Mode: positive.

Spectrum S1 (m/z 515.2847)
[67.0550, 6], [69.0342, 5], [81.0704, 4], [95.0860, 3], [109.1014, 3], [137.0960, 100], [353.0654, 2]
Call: Tentative composition C26H43O10+. (p = 0.88). Collision energy 27.5.
Peak formulas, by exact mass: m/z 67.0550 C5H7+; m/z 69.0342 C4H5O+; m/z 137.0960 C9H13O+

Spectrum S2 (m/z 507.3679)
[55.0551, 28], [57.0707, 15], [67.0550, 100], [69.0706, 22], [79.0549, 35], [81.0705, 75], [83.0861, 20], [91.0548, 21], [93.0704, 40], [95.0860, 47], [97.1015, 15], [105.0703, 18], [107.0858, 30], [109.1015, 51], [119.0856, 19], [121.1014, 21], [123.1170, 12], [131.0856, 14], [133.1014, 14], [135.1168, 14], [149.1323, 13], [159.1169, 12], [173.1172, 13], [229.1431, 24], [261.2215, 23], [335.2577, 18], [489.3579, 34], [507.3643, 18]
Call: The ion is C30H51O6+. (p = 0.99). Collision energy 27.5.
Peak formulas, by exact mass: m/z 55.0551 C4H7+; m/z 57.0707 C4H9+; m/z 67.0550 C5H7+; m/z 69.0706 C5H9+; m/z 79.0549 C6H7+; m/z 81.0705 C6H9+; m/z 83.0861 C6H11+; m/z 91.0548 C7H7+; m/z 93.0704 C7H9+; m/z 95.0860 C7H11+; m/z 97.1015 C7H13+; m/z 105.0703 C8H9+; m/z 107.0858 C8H11+; m/z 109.1015 C8H13+; m/z 119.0856 C9H11+; m/z 121.1014 C9H13+; m/z 123.1170 C9H15+; m/z 131.0856 C10H11+; m/z 133.1014 C10H13+; m/z 135.1168 C10H15+; m/z 149.1323 C11H17+; m/z 159.1169 C12H15+; m/z 173.1172 C9H17O3+; m/z 229.1431 C12H21O4+; m/z 261.2215 C18H29O+; m/z 489.3579 C30H49O5+; m/z 507.3643 precursor

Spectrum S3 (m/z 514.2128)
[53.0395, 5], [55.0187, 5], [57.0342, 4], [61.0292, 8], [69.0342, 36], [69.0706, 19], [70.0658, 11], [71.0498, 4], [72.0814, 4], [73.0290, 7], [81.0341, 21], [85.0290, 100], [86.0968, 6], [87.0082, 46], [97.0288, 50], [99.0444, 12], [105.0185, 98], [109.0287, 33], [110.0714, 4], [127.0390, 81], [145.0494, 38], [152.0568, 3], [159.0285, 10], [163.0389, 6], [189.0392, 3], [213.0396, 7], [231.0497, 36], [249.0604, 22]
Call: C20H36NO14+; most likely C20H32O14 as [M+NH4]+. No structure assigned. (p = 0.98). Collision energy 27.5.
Peak formulas, by exact mass: m/z 53.0395 C4H5+; m/z 55.0187 C3H3O+; m/z 61.0292 C2H5O2+; m/z 69.0342 C4H5O+; m/z 69.0706 C5H9+; m/z 71.0498 C4H7O+; m/z 73.0290 C3H5O2+; m/z 81.0341 C5H5O+; m/z 85.0290 C4H5O2+; m/z 87.0082 C3H3O3+; m/z 97.0288 C5H5O2+; m/z 99.0444 C5H7O2+; m/z 105.0185 C3H5O4+; m/z 109.0287 C6H5O2+; m/z 127.0390 C6H7O3+; m/z 145.0494 C6H9O4+; m/z 159.0285 C6H7O5+; m/z 163.0389 C9H7O3+; m/z 213.0396 C9H9O6+; m/z 231.0497 C9H11O7+; m/z 249.0604 C9H13O8+

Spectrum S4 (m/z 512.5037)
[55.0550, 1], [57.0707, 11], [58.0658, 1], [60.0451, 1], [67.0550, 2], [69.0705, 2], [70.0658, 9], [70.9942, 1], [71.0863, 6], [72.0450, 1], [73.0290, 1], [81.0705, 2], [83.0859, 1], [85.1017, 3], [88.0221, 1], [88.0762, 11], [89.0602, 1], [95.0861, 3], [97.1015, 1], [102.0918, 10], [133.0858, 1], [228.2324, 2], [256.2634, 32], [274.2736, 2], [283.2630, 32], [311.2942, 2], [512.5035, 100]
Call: The ion is C32H66NO3+. Class: Fatty Acyls. (p = 0.99). Collision energy 27.5.
Peak formulas, by exact mass: m/z 55.0550 C4H7+; m/z 57.0707 C4H9+; m/z 67.0550 C5H7+; m/z 69.0705 C5H9+; m/z 71.0863 C5H11+; m/z 81.0705 C6H9+; m/z 83.0859 C6H11+; m/z 85.1017 C6H13+; m/z 95.0861 C7H11+; m/z 228.2324 C14H30NO+; m/z 256.2634 C16H34NO+; m/z 274.2736 C16H36NO2+; m/z 283.2630 C18H35O2+; m/z 311.2942 C20H39O2+; m/z 512.5035 precursor

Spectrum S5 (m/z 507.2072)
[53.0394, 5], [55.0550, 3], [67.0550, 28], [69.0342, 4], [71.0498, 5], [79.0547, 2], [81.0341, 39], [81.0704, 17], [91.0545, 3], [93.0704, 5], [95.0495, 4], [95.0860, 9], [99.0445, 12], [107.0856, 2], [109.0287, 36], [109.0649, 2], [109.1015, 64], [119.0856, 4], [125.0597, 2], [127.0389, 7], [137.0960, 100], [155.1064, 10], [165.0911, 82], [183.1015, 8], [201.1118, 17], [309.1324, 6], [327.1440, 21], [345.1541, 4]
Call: The ion is C22H35O13+. (p = 0.99). Collision energy 27.5.
Peak formulas, by exact mass: m/z 53.0394 C4H5+; m/z 67.0550 C5H7+; m/z 71.0498 C4H7O+; m/z 81.0341 C5H5O+; m/z 81.0704 C6H9+; m/z 93.0704 C7H9+; m/z 95.0495 C6H7O+; m/z 95.0860 C7H11+; m/z 99.0445 C5H7O2+; m/z 109.0287 C6H5O2+; m/z 109.1015 C8H13+; m/z 119.0856 C9H11+; m/z 127.0389 C6H7O3+; m/z 137.0960 C9H13O+; m/z 155.1064 C9H15O2+; m/z 165.0911 C10H13O2+; m/z 183.1015 C10H15O3+; m/z 201.1118 C10H17O4+; m/z 327.1440 C16H23O7+

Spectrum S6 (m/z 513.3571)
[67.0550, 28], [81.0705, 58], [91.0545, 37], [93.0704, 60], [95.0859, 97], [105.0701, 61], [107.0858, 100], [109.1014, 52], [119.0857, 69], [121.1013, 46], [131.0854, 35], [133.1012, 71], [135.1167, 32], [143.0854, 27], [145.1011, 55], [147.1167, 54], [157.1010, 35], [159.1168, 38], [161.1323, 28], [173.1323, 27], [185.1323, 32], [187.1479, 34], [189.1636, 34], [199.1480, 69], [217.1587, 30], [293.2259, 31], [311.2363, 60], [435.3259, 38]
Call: The ion is C32H49O5+. Class: Prenol lipids. (p = 1.00). Collision energy 27.5.
Peak formulas, by exact mass: m/z 67.0550 C5H7+; m/z 81.0705 C6H9+; m/z 91.0545 C7H7+; m/z 93.0704 C7H9+; m/z 95.0859 C7H11+; m/z 105.0701 C8H9+; m/z 107.0858 C8H11+; m/z 109.1014 C8H13+; m/z 119.0857 C9H11+; m/z 121.1013 C9H13+; m/z 131.0854 C10H11+; m/z 133.1012 C10H13+; m/z 135.1167 C10H15+; m/z 143.0854 C11H11+; m/z 145.1011 C11H13+; m/z 147.1167 C11H15+; m/z 157.1010 C12H13+; m/z 159.1168 C12H15+; m/z 161.1323 C12H17+; m/z 173.1323 C13H17+; m/z 185.1323 C14H17+; m/z 187.1479 C14H19+; m/z 189.1636 C14H21+; m/z 199.1480 C15H19+; m/z 217.1587 C15H21O+; m/z 435.3259 C30H43O2+

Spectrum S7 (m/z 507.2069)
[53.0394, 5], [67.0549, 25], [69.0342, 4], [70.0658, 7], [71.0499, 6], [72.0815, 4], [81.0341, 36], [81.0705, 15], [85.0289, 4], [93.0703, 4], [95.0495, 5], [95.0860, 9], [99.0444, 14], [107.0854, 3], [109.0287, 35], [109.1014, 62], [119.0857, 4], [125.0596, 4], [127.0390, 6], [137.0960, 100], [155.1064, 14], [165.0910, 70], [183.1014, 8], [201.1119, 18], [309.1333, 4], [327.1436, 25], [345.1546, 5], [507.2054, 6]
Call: The ion is C22H35O13+. (p = 0.99). Collision energy 27.5.
Peak formulas, by exact mass: m/z 53.0394 C4H5+; m/z 67.0549 C5H7+; m/z 69.0342 C4H5O+; m/z 71.0499 C4H7O+; m/z 81.0341 C5H5O+; m/z 81.0705 C6H9+; m/z 93.0703 C7H9+; m/z 95.0495 C6H7O+; m/z 95.0860 C7H11+; m/z 99.0444 C5H7O2+; m/z 109.0287 C6H5O2+; m/z 109.1014 C8H13+; m/z 119.0857 C9H11+; m/z 127.0390 C6H7O3+; m/z 137.0960 C9H13O+; m/z 155.1064 C9H15O2+; m/z 165.0910 C10H13O2+; m/z 183.1014 C10H15O3+; m/z 201.1119 C10H17O4+; m/z 309.1333 C16H21O6+; m/z 327.1436 C16H23O7+; m/z 345.1546 C16H25O8+; m/z 507.2054 precursor

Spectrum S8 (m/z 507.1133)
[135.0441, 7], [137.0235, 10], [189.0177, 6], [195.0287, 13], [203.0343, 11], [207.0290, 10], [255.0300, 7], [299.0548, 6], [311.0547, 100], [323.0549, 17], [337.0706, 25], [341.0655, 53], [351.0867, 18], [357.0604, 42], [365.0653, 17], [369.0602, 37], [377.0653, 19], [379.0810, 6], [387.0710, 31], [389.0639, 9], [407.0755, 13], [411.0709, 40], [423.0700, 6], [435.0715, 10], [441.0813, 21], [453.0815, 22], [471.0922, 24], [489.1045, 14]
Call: C23H23O13+; most likely C23H22O13 as [M+H]+. No structure assigned. (p = 0.94). Collision energy 27.5.
Peak formulas, by exact mass: m/z 135.0441 C8H7O2+; m/z 137.0235 C7H5O3+; m/z 195.0287 C9H7O5+; m/z 203.0343 C11H7O4+; m/z 207.0290 C10H7O5+; m/z 299.0548 C16H11O6+; m/z 311.0547 C17H11O6+; m/z 323.0549 C18H11O6+; m/z 337.0706 C19H13O6+; m/z 341.0655 C18H13O7+; m/z 351.0867 C20H15O6+; m/z 357.0604 C18H13O8+; m/z 365.0653 C20H13O7+; m/z 369.0602 C19H13O8+; m/z 377.0653 C21H13O7+; m/z 379.0810 C21H15O7+; m/z 387.0710 C19H15O9+; m/z 411.0709 C21H15O9+; m/z 435.0715 C23H15O9+; m/z 441.0813 C22H17O10+; m/z 453.0815 C23H17O10+; m/z 471.0922 C23H19O11+; m/z 489.1045 C23H21O12+

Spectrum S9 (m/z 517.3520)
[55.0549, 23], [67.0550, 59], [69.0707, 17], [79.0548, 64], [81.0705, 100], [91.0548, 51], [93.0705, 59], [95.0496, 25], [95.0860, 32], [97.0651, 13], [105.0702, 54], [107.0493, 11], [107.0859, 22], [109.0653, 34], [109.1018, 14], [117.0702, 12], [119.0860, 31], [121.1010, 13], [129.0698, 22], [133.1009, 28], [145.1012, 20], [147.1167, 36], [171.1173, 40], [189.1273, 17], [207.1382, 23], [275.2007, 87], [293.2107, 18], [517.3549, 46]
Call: The ion is C31H49O6+. (p = 0.93). Collision energy 27.5.
Peak formulas, by exact mass: m/z 55.0549 C4H7+; m/z 67.0550 C5H7+; m/z 69.0707 C5H9+; m/z 79.0548 C6H7+; m/z 81.0705 C6H9+; m/z 91.0548 C7H7+; m/z 93.0705 C7H9+; m/z 95.0496 C6H7O+; m/z 95.0860 C7H11+; m/z 97.0651 C6H9O+; m/z 105.0702 C8H9+; m/z 107.0493 C7H7O+; m/z 107.0859 C8H11+; m/z 109.0653 C7H9O+; m/z 109.1018 C8H13+; m/z 117.0702 C9H9+; m/z 119.0860 C9H11+; m/z 121.1010 C9H13+; m/z 129.0698 C10H9+; m/z 133.1009 C10H13+; m/z 145.1012 C11H13+; m/z 147.1167 C11H15+; m/z 171.1173 C13H15+; m/z 189.1273 C13H17O+; m/z 207.1382 C13H19O2+; m/z 275.2007 C18H27O2+; m/z 293.2107 C18H29O3+; m/z 517.3549 precursor

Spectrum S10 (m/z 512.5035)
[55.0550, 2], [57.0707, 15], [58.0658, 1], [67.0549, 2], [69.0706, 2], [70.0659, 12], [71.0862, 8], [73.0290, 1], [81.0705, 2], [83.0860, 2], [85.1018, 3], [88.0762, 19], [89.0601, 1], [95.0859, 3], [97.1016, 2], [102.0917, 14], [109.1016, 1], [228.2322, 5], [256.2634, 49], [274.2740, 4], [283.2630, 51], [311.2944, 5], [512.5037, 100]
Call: The ion is C32H66NO3+. (p = 0.99). Collision energy 27.5.
Peak formulas, by exact mass: m/z 57.0707 C4H9+; m/z 67.0549 C5H7+; m/z 69.0706 C5H9+; m/z 70.0659 C4H8N+; m/z 71.0862 C5H11+; m/z 81.0705 C6H9+; m/z 85.1018 C6H13+; m/z 88.0762 C4H10NO+; m/z 95.0859 C7H11+; m/z 102.0917 C5H12NO+; m/z 228.2322 C14H30NO+; m/z 256.2634 C16H34NO+; m/z 274.2740 C16H36NO2+; m/z 283.2630 C18H35O2+; m/z 311.2944 C20H39O2+; m/z 512.5037 precursor

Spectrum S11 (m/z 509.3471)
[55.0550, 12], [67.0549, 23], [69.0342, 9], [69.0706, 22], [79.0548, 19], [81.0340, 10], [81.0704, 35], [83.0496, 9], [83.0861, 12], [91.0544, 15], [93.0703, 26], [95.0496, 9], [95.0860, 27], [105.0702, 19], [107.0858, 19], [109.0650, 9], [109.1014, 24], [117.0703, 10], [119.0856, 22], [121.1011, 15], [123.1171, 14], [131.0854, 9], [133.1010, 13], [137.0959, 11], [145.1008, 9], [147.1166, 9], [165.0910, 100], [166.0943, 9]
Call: The ion is C29H49O7+. Class: Prenol lipids. (p = 0.97). Collision energy 27.5.
Peak formulas, by exact mass: m/z 55.0550 C4H7+; m/z 67.0549 C5H7+; m/z 69.0342 C4H5O+; m/z 69.0706 C5H9+; m/z 79.0548 C6H7+; m/z 81.0340 C5H5O+; m/z 81.0704 C6H9+; m/z 83.0496 C5H7O+; m/z 83.0861 C6H11+; m/z 91.0544 C7H7+; m/z 93.0703 C7H9+; m/z 95.0496 C6H7O+; m/z 95.0860 C7H11+; m/z 105.0702 C8H9+; m/z 107.0858 C8H11+; m/z 109.0650 C7H9O+; m/z 109.1014 C8H13+; m/z 117.0703 C9H9+; m/z 119.0856 C9H11+; m/z 121.1011 C9H13+; m/z 123.1171 C9H15+; m/z 131.0854 C10H11+; m/z 133.1010 C10H13+; m/z 137.0959 C9H13O+; m/z 145.1008 C11H13+; m/z 147.1166 C11H15+; m/z 165.0910 C10H13O2+

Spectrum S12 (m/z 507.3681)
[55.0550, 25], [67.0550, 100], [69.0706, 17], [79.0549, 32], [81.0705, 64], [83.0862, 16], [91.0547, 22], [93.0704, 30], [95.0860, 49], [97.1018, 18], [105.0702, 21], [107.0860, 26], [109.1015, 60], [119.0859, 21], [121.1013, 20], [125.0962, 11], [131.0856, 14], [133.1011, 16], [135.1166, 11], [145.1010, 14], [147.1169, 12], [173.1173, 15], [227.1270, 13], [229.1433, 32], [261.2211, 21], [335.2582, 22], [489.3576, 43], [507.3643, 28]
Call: The ion is C30H51O6+. (p = 0.99). Collision energy 27.5.
Peak formulas, by exact mass: m/z 55.0550 C4H7+; m/z 67.0550 C5H7+; m/z 69.0706 C5H9+; m/z 79.0549 C6H7+; m/z 81.0705 C6H9+; m/z 83.0862 C6H11+; m/z 91.0547 C7H7+; m/z 93.0704 C7H9+; m/z 95.0860 C7H11+; m/z 97.1018 C7H13+; m/z 105.0702 C8H9+; m/z 107.0860 C8H11+; m/z 109.1015 C8H13+; m/z 119.0859 C9H11+; m/z 121.1013 C9H13+; m/z 125.0962 C8H13O+; m/z 131.0856 C10H11+; m/z 133.1011 C10H13+; m/z 135.1166 C10H15+; m/z 145.1010 C11H13+; m/z 147.1169 C11H15+; m/z 173.1173 C9H17O3+; m/z 229.1433 C12H21O4+; m/z 261.2211 C18H29O+; m/z 335.2582 C21H35O3+; m/z 489.3576 C30H49O5+; m/z 507.3643 precursor

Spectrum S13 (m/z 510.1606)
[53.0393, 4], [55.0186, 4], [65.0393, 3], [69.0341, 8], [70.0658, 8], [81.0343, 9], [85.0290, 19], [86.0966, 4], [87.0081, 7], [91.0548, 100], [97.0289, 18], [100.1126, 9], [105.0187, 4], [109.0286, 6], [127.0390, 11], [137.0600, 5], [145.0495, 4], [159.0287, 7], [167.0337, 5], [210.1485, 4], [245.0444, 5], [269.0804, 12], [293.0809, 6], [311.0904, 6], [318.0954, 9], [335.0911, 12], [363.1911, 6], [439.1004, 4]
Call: C23H28NO12+; most likely C23H24O12 as [M+NH4]+. No structure assigned. (p = 0.91). Collision energy 27.5.
Peak formulas, by exact mass: m/z 55.0186 C3H3O+; m/z 69.0341 C4H5O+; m/z 81.0343 C5H5O+; m/z 85.0290 C4H5O2+; m/z 87.0081 C3H3O3+; m/z 91.0548 C7H7+; m/z 97.0289 C5H5O2+; m/z 105.0187 C3H5O4+; m/z 109.0286 C6H5O2+; m/z 127.0390 C6H7O3+; m/z 137.0600 C8H9O2+; m/z 159.0287 C6H7O5+; m/z 167.0337 C8H7O4+; m/z 245.0444 C13H9O5+; m/z 269.0804 C16H13O4+

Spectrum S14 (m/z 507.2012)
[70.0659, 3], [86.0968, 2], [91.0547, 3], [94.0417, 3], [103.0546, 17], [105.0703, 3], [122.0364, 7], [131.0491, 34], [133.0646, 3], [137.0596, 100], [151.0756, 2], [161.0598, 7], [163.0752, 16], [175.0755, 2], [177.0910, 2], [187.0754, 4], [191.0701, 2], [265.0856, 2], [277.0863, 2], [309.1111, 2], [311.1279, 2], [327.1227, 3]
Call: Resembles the [M+H-H2O]+ spectrum of Secoisolariciresinol (COc1cc(CC(CO)C(CO)Cc2ccc(O)c(OC)c2)ccc1O, m/z 345.1697); the precursor differs by +C9H6O3. Ion formula C29H31O8+. The link is tentative. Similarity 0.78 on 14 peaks. Collision energy 27.5.
Peak formulas, by exact mass: m/z 91.0547 C7H7+; m/z 103.0546 C8H7+; m/z 105.0703 C8H9+; m/z 131.0491 C9H7O+; m/z 133.0646 C9H9O+; m/z 137.0596 C8H9O2+; m/z 151.0756 C9H11O2+; m/z 163.0752 C10H11O2+; m/z 175.0755 C11H11O2+; m/z 177.0910 C11H13O2+; m/z 265.0856 C17H13O3+; m/z 327.1227 C19H19O5+

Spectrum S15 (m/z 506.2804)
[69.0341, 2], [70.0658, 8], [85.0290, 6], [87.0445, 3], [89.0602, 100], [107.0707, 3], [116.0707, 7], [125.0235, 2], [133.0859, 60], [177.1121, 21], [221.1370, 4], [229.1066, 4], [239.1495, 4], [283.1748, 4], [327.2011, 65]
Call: C20H44NO13+; most likely C20H40O13 as [M+NH4]+. No structure assigned. Class: Organooxygen compounds. (p = 0.95). Collision energy 27.5.
Possible structures for C20H40O13 [M+NH4]+ (probability): OCCOCCOCCOCCOCCOCCOCCOC1OC(CO)C(O)C(O)C1O (in silico) 0.20; something else 0.80
Peak formulas, by exact mass: m/z 85.0290 C4H5O2+; m/z 89.0602 C4H9O2+; m/z 133.0859 C6H13O3+; m/z 177.1121 C8H17O4+; m/z 229.1066 C11H17O5+; m/z 327.2011 C14H31O8+

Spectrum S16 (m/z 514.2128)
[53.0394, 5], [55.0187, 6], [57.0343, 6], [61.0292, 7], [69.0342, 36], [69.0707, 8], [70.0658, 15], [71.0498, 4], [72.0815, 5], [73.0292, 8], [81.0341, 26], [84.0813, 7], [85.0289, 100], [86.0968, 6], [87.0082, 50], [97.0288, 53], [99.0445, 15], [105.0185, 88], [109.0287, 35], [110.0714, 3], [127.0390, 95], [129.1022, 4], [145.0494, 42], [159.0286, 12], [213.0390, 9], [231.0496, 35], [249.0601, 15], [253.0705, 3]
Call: C20H36NO14+; most likely C20H32O14 as [M+NH4]+. No structure assigned. (p = 0.98). Collision energy 27.5.
Peak formulas, by exact mass: m/z 53.0394 C4H5+; m/z 55.0187 C3H3O+; m/z 57.0343 C3H5O+; m/z 61.0292 C2H5O2+; m/z 69.0342 C4H5O+; m/z 69.0707 C5H9+; m/z 71.0498 C4H7O+; m/z 73.0292 C3H5O2+; m/z 81.0341 C5H5O+; m/z 85.0289 C4H5O2+; m/z 87.0082 C3H3O3+; m/z 97.0288 C5H5O2+; m/z 99.0445 C5H7O2+; m/z 105.0185 C3H5O4+; m/z 109.0287 C6H5O2+; m/z 127.0390 C6H7O3+; m/z 145.0494 C6H9O4+; m/z 159.0286 C6H7O5+; m/z 213.0390 C9H9O6+; m/z 231.0496 C9H11O7+; m/z 249.0601 C9H13O8+

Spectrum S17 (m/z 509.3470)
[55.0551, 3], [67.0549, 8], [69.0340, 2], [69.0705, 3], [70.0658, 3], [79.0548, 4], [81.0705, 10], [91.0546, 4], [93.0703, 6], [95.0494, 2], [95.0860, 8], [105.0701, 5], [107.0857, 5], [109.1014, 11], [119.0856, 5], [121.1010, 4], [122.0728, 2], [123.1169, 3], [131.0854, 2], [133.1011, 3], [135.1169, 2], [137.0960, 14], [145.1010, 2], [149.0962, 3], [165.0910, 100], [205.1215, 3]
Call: The ion is C29H49O7+. Class: Prenol lipids. (p = 0.97). Collision energy 27.5.
Peak formulas, by exact mass: m/z 67.0549 C5H7+; m/z 81.0705 C6H9+; m/z 91.0546 C7H7+; m/z 93.0703 C7H9+; m/z 95.0860 C7H11+; m/z 105.0701 C8H9+; m/z 107.0857 C8H11+; m/z 109.1014 C8H13+; m/z 119.0856 C9H11+; m/z 137.0960 C9H13O+; m/z 165.0910 C10H13O2+

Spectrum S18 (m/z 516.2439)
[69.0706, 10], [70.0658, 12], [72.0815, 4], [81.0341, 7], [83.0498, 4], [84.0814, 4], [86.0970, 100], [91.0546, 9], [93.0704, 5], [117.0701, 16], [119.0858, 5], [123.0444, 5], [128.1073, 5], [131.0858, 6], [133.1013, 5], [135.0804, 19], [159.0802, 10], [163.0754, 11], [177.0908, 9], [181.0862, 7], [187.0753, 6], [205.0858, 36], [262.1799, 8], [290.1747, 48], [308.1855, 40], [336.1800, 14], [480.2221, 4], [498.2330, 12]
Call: C24H38NO11+; most likely C24H37NO11 as [M+H]+. No structure assigned. (p = 0.92). Collision energy 27.5.
Possible structures for C24H37NO11 [M+H]+ (probability): CCC(C)C(NC(=O)CC1CCC(=O)C1CC=CCC(=O)O)C(=O)OC1OC(CO)C(O)C(O)C1O (in silico) 0.09; CCC(C)C(NC(=O)CC1CCC(=O)C1CC=CCC(=O)OC1OC(CO)C(O)C(O)C1O)C(=O)O (in silico) 0.04; CCC(C)C(NC(=O)CC1CCC(=O)C1CC=CCC(=O)O)C(=O)OCC1OC(O)C(O)C(O)C1O (in silico) 0.03; something else 0.84
Peak formulas, by exact mass: m/z 69.0706 C5H9+; m/z 70.0658 C4H8N+; m/z 72.0815 C4H10N+; m/z 81.0341 C5H5O+; m/z 84.0814 C5H10N+; m/z 86.0970 C5H12N+; m/z 91.0546 C7H7+; m/z 93.0704 C7H9+; m/z 117.0701 C9H9+; m/z 119.0858 C9H11+; m/z 123.0444 C7H7O2+; m/z 128.1073 C7H14NO+; m/z 131.0858 C10H11+; m/z 133.1013 C10H13+; m/z 135.0804 C9H11O+; m/z 159.0802 C11H11O+; m/z 163.0754 C10H11O2+; m/z 177.0908 C11H13O2+; m/z 181.0862 C10H13O3+; m/z 187.0753 C12H11O2+; m/z 205.0858 C12H13O3+; m/z 262.1799 C16H24NO2+; m/z 290.1747 C17H24NO3+; m/z 308.1855 C17H26NO4+; m/z 498.2330 C24H36NO10+

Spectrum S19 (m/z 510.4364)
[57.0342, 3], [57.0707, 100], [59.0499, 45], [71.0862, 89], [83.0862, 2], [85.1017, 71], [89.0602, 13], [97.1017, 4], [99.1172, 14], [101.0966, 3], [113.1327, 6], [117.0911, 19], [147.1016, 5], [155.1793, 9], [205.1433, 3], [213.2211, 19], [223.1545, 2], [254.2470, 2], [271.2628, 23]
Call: C27H60NO7+; most likely C27H56O7 as [M+NH4]+. No structure assigned. Class: Organooxygen compounds. (p = 0.99). Collision energy 27.5.
Possible structures for C27H56O7 [M+NH4]+ (probability): CCCCCCCCCCCOCC(C)OCC(C)OCC(C)OCC(C)OCCOCCO (in silico) 0.22; something else 0.78
Peak formulas, by exact mass: m/z 57.0707 C4H9+; m/z 59.0499 C3H7O+; m/z 71.0862 C5H11+; m/z 85.1017 C6H13+; m/z 97.1017 C7H13+; m/z 99.1172 C7H15+; m/z 113.1327 C8H17+; m/z 117.0911 C6H13O2+; m/z 147.1016 C7H15O3+; m/z 155.1793 C11H23+; m/z 213.2211 C14H29O+; m/z 271.2628 C17H35O2+

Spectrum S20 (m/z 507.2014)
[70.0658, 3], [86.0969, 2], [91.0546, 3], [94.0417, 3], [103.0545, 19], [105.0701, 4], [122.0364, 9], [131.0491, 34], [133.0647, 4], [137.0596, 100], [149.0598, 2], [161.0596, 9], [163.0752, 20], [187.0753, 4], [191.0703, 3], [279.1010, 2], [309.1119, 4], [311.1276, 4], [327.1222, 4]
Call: Level 3: related to the [M+H-H2O]+ ion of Secoisolariciresinol, COc1cc(CC(CO)C(CO)Cc2ccc(O)c(OC)c2)ccc1O, with +C9H6O3 (+162.0317 Da). That gives C29H31O8+. The link is tentative. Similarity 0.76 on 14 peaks. Collision energy 27.5.
Peak formulas, by exact mass: m/z 91.0546 C7H7+; m/z 103.0545 C8H7+; m/z 105.0701 C8H9+; m/z 131.0491 C9H7O+; m/z 133.0647 C9H9O+; m/z 137.0596 C8H9O2+; m/z 149.0598 C9H9O2+; m/z 163.0752 C10H11O2+; m/z 309.1119 C19H17O4+

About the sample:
Organism listed for the study: Passiflora edulis
Acquired on: Q Exactive
Dataset: Reference metabolome of Passiflora edulis, several tissues, redundant spectra removed
